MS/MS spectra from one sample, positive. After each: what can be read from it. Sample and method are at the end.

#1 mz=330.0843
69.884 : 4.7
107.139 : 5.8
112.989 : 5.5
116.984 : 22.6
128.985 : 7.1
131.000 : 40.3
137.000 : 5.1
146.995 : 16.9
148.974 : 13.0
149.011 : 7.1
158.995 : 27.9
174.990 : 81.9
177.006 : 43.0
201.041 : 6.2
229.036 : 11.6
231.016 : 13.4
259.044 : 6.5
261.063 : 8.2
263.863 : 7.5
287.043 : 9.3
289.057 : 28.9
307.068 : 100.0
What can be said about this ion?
No confident match or formula. tR 4.6 min.

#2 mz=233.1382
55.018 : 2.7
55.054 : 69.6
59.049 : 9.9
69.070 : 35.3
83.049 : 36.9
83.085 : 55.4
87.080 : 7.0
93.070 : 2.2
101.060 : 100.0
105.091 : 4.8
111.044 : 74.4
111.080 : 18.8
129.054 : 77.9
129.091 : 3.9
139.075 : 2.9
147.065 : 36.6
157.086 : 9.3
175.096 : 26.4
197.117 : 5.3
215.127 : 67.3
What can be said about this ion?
C11H21O5+; most likely C11H20O5 as [M+H]+. No structure assigned. Likely class: Hydroxy acids and derivatives. (p = 0.97). tR 4.6 min.
Candidates for C11H20O5 [M+H]+, with the chance of each: neopentyl glycol adipate, CC(C)(CO)COC(=O)CCCCC(=O)O, p=0.50; 6-(3-hydroxypentoxy)-6-oxohexanoic acid, CCC(O)CCOC(=O)CCCCC(=O)O, p=0.04; other, p=0.46

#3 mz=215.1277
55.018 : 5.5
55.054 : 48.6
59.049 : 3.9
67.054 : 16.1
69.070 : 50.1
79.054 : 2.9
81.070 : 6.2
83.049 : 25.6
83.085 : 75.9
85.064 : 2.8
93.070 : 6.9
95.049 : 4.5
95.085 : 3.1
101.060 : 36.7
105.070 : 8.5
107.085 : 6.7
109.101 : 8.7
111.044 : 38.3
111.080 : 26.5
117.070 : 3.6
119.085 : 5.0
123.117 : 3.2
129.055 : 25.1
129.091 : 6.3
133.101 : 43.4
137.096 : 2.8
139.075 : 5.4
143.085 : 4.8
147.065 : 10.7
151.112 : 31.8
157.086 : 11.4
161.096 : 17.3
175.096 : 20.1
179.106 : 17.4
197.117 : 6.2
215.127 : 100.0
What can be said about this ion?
Best ion formula, uncertain: C11H19O4+. (p = 0.87) Possibly an in-source product of scan 2. tR 4.6 min.

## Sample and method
Sample origin: Mus musculus
MS platform: Q Exactive
Preparation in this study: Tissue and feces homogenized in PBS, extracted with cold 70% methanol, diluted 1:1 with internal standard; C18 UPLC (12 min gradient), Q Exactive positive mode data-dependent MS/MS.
Material: blood serum
Extract: 70% methanol
Genotype: Baat knockout
Dataset: BAAT knockout mouse metabolome
Keywords: Mouse, bile acid, BAAT
